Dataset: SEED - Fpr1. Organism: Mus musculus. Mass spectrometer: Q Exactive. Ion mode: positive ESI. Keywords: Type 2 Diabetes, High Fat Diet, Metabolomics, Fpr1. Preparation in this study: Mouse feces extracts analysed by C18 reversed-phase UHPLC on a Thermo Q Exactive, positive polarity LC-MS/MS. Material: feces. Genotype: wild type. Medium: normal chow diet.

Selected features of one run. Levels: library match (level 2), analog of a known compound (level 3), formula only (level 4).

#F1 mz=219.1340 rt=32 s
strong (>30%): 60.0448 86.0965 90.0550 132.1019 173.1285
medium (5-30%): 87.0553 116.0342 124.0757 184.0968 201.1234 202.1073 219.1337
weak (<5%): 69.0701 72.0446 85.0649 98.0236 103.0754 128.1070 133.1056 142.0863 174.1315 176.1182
[M+H]+, C9H18N2O4, CC(C)CC(NC(=O)C(N)CO)C(=O)O, Serylleucine [level 2] Stereochemistry is not determined.
Assigned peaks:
- 219.1337: precursor
- 202.1073: C9H16NO4+
- 201.1234: C9H17N2O3+
- 184.0968: C9H14NO3+
- 173.1285: C8H17N2O2+
- 132.1019: C6H14NO2+
- 128.1070: C7H14NO+
- 90.0550: C3H8NO2+
- 87.0553: C3H7N2O+
- 86.0965: C5H12N+
- 60.0448: C2H6NO+

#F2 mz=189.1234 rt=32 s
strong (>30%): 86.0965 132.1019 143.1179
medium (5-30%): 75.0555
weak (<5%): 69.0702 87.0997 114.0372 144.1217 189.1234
Likely formula C8H16N2O3 ([M+H]+, ion C8H17N2O3+).
Assigned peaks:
- 189.1234: precursor
- 143.1179: C7H15N2O+
- 132.1019: C6H14NO2+
- 86.0965: C5H12N+
- 75.0555: C2H7N2O+
- 69.0702: C5H9+
Ranked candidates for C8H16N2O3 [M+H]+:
- Gly-Ile, CCC(C)C(NC(=O)CN)C(=O)O: 0.15
- Gly-Leu, CC(C)CC(NC(=O)CN)C(=O)O: 0.12
- other: 0.73

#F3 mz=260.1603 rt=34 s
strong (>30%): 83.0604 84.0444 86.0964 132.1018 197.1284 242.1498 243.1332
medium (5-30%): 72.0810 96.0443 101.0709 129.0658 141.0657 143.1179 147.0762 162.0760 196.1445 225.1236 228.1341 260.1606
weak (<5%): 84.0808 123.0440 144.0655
Likely formula C11H21N3O4 ([M+H]+, ion C11H22N3O4+).
Assigned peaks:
- 260.1606: precursor
- 243.1332: C11H19N2O4+
- 242.1498: C11H20N3O3+
- 228.1341: C10H18N3O3+
- 225.1236: C11H17N2O3+
- 197.1284: C10H17N2O2+
- 196.1445: C10H18N3O+
- 162.0760: C6H12NO4+
- 147.0762: C5H11N2O3+
- 143.1179: C7H15N2O+
- 141.0657: C6H9N2O2+
- 132.1018: C6H14NO2+
- 129.0658: C5H9N2O2+
- 101.0709: C4H9N2O+
- 96.0443: C5H6NO+
- 86.0964: C5H12N+
- 84.0808: C5H10N+
- 84.0444: C4H6NO+
- 83.0604: C4H7N2+
- 72.0810: C4H10N+
Ranked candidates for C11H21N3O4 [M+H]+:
- Gln-Ile, CCC(C)C(NC(=O)C(N)CCC(N)=O)C(=O)O: 0.10
- Gln-Leu, CC(C)CC(NC(=O)C(N)CCC(N)=O)C(=O)O: 0.06
- other: 0.84

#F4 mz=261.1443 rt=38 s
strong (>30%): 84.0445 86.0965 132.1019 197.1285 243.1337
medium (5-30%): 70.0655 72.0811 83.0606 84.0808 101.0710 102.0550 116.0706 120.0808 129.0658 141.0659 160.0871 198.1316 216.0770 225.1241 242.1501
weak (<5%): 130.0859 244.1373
Likely formula C11H20N2O5 ([M+H]+, ion C11H21N2O5+).
Assigned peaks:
- 243.1337: C11H19N2O4+
- 225.1241: C11H17N2O3+
- 197.1285: C10H17N2O2+
- 141.0659: C6H9N2O2+
- 132.1019: C6H14NO2+
- 130.0859: C6H12NO2+
- 129.0658: C5H9N2O2+
- 120.0808: C8H10N+
- 116.0706: C5H10NO2+
- 102.0550: C4H8NO2+
- 101.0710: C4H9N2O+
- 86.0965: C5H12N+
- 84.0808: C5H10N+
- 84.0445: C4H6NO+
- 83.0606: C4H7N2+
- 72.0811: C4H10N+
- 70.0655: C4H8N+
Ranked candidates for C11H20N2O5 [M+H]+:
- glutamylisoleucine, CCC(C)C(NC(=O)C(N)CCC(=O)O)C(=O)O: 0.43
- Glu-Leu, CC(C)CC(NC(=O)C(N)CCC(=O)O)C(=O)O: 0.03
- gamma-Glu-Ile, CCC(C)C(NC(=O)CCC(N)C(=O)O)C(=O)O: 0.03
- other: 0.51

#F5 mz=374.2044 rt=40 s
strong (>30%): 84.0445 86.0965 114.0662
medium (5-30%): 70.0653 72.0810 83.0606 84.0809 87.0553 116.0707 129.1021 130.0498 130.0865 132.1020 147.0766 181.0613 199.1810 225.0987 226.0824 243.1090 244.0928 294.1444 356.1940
Likely formula C15H27N5O6 ([M+H]+, ion C15H28N5O6+). Likely class: Polypeptides.
Assigned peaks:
- 356.1940: C15H26N5O5+
- 294.1444: C14H20N3O4+
- 244.0928: C9H14N3O5+
- 243.1090: C9H15N4O4+
- 226.0824: C9H12N3O4+
- 225.0987: C9H13N4O3+
- 199.1810: C11H23N2O+
- 181.0613: C8H9N2O3+
- 147.0766: C5H11N2O3+
- 132.1020: C6H14NO2+
- 130.0865: C6H12NO2+
- 130.0498: C5H8NO3+
- 129.1021: C6H13N2O+
- 114.0662: C4H8N3O+
- 87.0553: C3H7N2O+
- 86.0965: C5H12N+
- 84.0809: C5H10N+
- 84.0445: C4H6NO+
- 83.0606: C4H7N2+
- 72.0810: C4H10N+
- 70.0653: C4H8N+

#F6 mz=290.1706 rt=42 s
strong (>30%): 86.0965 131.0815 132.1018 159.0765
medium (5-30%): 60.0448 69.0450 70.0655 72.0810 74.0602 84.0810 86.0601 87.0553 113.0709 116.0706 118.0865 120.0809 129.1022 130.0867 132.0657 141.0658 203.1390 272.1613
Likely formula C12H23N3O5 ([M+H]+, ion C12H24N3O5+). Likely class: Carboxylic acids and derivatives.
Assigned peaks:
- 272.1613: C12H22N3O4+
- 203.1390: C9H19N2O3+
- 159.0765: C6H11N2O3+
- 141.0658: C6H9N2O2+
- 132.1018: C6H14NO2+
- 132.0657: C5H10NO3+
- 131.0815: C5H11N2O2+
- 130.0867: C6H12NO2+
- 129.1022: C6H13N2O+
- 120.0809: C8H10N+
- 118.0865: C5H12NO2+
- 116.0706: C5H10NO2+
- 113.0709: C5H9N2O+
- 87.0553: C3H7N2O+
- 86.0965: C5H12N+
- 86.0601: C4H8NO+
- 84.0810: C5H10N+
- 74.0602: C3H8NO+
- 72.0810: C4H10N+
- 70.0655: C4H8N+
- 69.0450: C3H5N2+
- 60.0448: C2H6NO+
Ranked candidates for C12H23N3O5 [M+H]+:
- Gly-Thr-Leu, CC(C)CC(NC(=O)C(NC(=O)CN)C(C)O)C(=O)O: 0.15
- Gly-Thr-Ile, CCC(C)C(NC(=O)C(NC(=O)CN)C(C)O)C(=O)O: 0.03
- other: 0.82

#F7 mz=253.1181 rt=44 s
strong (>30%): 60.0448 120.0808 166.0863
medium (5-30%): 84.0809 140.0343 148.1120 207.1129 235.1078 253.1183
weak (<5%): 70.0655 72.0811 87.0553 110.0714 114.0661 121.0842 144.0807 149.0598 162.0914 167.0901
Level 2: Ser-phe | C12H16N2O4 | [M+H]+ | NC(CO)C(=O)NC(Cc1ccccc1)C(=O)O.
Assigned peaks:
- 253.1183: precursor
- 235.1078: C12H15N2O3+
- 207.1129: C11H15N2O2+
- 166.0863: C9H12NO2+ from *NC(Cc1ccccc1)C(=O)O
- 162.0914: C10H12NO+
- 149.0598: C9H9O2+ from *C(Cc1ccccc1)C(=O)O
- 144.0807: C10H10N+
- 120.0808: C8H10N+ phenylalanine immonium
- 87.0553: C3H7N2O+
- 84.0809: C5H10N+
- 72.0811: C4H10N+
- 70.0655: C4H8N+
- 60.0448: C2H6NO+

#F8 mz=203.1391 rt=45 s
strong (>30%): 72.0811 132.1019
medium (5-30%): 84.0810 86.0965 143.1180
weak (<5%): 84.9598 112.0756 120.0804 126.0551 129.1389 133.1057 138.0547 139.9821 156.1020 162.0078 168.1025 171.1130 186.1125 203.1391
Composition C9H19N2O3+; not identified further.
Assigned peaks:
- 203.1391: precursor
- 186.1125: C9H16NO3+
- 168.1025: C9H14NO2+
- 156.1020: C8H14NO2+
- 143.1180: C7H15N2O+
- 132.1019: C6H14NO2+
- 86.0965: C5H12N+
- 84.0810: C5H10N+
- 72.0811: C4H10N+

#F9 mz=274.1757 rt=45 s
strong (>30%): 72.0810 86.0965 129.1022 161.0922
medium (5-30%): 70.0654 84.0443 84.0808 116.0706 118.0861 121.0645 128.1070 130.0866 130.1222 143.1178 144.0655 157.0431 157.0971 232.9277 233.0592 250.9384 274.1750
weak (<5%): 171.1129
Likely formula C12H23N3O4 ([M+H]+, ion C12H24N3O4+).
Assigned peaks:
- 274.1750: precursor
- 171.1129: C8H15N2O2+
- 161.0922: C6H13N2O3+
- 157.0971: C7H13N2O2+
- 144.0655: C6H10NO3+
- 143.1178: C7H15N2O+
- 130.1222: C7H16NO+
- 130.0866: C6H12NO2+
- 129.1022: C6H13N2O+
- 128.1070: C7H14NO+
- 121.0645: C8H9O+
- 118.0861: C5H12NO2+
- 116.0706: C5H10NO2+
- 86.0965: C5H12N+
- 84.0808: C5H10N+
- 84.0443: C4H6NO+
- 72.0810: C4H10N+
- 70.0654: C4H8N+
Ranked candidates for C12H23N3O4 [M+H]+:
- Gly-Val-Val, CC(C)C(NC(=O)C(NC(=O)CN)C(C)C)C(=O)O: 0.24
- other: 0.76

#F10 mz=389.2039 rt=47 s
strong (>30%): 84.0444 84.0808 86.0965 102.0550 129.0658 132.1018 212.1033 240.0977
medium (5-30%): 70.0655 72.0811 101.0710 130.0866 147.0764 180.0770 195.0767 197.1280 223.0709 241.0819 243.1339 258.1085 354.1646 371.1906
Likely formula C16H28N4O7 ([M+H]+, ion C16H29N4O7+).
Assigned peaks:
- 371.1906: C16H27N4O6+
- 354.1646: C16H24N3O6+
- 258.1085: C10H16N3O5+
- 243.1339: C11H19N2O4+
- 241.0819: C10H13N2O5+
- 240.0977: C10H14N3O4+
- 212.1033: C9H14N3O3+
- 197.1280: C10H17N2O2+
- 195.0767: C9H11N2O3+
- 180.0770: C8H10N3O2+
- 147.0764: C5H11N2O3+
- 132.1018: C6H14NO2+
- 130.0866: C6H12NO2+
- 129.0658: C5H9N2O2+
- 102.0550: C4H8NO2+
- 101.0710: C4H9N2O+
- 86.0965: C5H12N+
- 84.0808: C5H10N+
- 84.0444: C4H6NO+
- 72.0811: C4H10N+
- 70.0655: C4H8N+
Ranked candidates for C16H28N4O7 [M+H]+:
- Gln-Glu-Ile, CCC(C)C(NC(=O)C(CCC(=O)O)NC(=O)C(N)CCC(N)=O)C(=O)O: 0.06
- Glu-Gln-Ile, CCC(C)C(NC(=O)C(CCC(N)=O)NC(=O)C(N)CCC(=O)O)C(=O)O: 0.04
- other: 0.90

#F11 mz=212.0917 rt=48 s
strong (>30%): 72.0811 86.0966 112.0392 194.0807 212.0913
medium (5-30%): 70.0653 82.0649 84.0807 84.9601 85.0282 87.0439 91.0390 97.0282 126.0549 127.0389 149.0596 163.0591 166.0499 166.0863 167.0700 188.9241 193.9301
Composition C10H14NO4+; not identified further.
Assigned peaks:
- 212.0913: precursor
- 194.0807: C10H12NO3+
- 167.0700: C9H11O3+
- 166.0863: C9H12NO2+
- 166.0499: C8H8NO3+
- 149.0596: C9H9O2+
- 127.0389: C6H7O3+
- 126.0549: C6H8NO2+
- 112.0392: C5H6NO2+
- 97.0282: C5H5O2+
- 91.0390: C3H7O3+
- 87.0439: C4H7O2+
- 85.0282: C4H5O2+
- 84.0807: C5H10N+
- 82.0649: C5H8N+
- 72.0811: C4H10N+
- 70.0653: C4H8N+

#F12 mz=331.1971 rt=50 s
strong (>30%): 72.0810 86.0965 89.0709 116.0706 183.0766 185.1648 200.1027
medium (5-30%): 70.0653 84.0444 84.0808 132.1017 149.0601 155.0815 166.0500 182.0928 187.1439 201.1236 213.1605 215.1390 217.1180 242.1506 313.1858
Likely formula C14H26N4O5 ([M+H]+, ion C14H27N4O5+).
Assigned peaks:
- 313.1858: C14H25N4O4+
- 242.1506: C11H20N3O3+
- 217.1180: C9H17N2O4+
- 215.1390: C10H19N2O3+
- 213.1605: C11H21N2O2+
- 201.1236: C9H17N2O3+
- 200.1027: C8H14N3O3+
- 187.1439: C9H19N2O2+
- 185.1648: C10H21N2O+
- 183.0766: C8H11N2O3+
- 182.0928: C8H12N3O2+
- 166.0500: C8H8NO3+
- 155.0815: C7H11N2O2+
- 149.0601: C9H9O2+
- 132.1017: C6H14NO2+
- 116.0706: C5H10NO2+
- 89.0709: C3H9N2O+
- 86.0965: C5H12N+
- 84.0808: C5H10N+
- 84.0444: C4H6NO+
- 72.0810: C4H10N+
- 70.0653: C4H8N+
Ranked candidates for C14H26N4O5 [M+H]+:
- Ala-Gln-Ile, CCC(C)C(NC(=O)C(CCC(N)=O)NC(=O)C(C)N)C(=O)O: 0.07
- Ala-Gln-Leu, CC(C)CC(NC(=O)C(CCC(N)=O)NC(=O)C(C)N)C(=O)O: 0.05
- other: 0.88
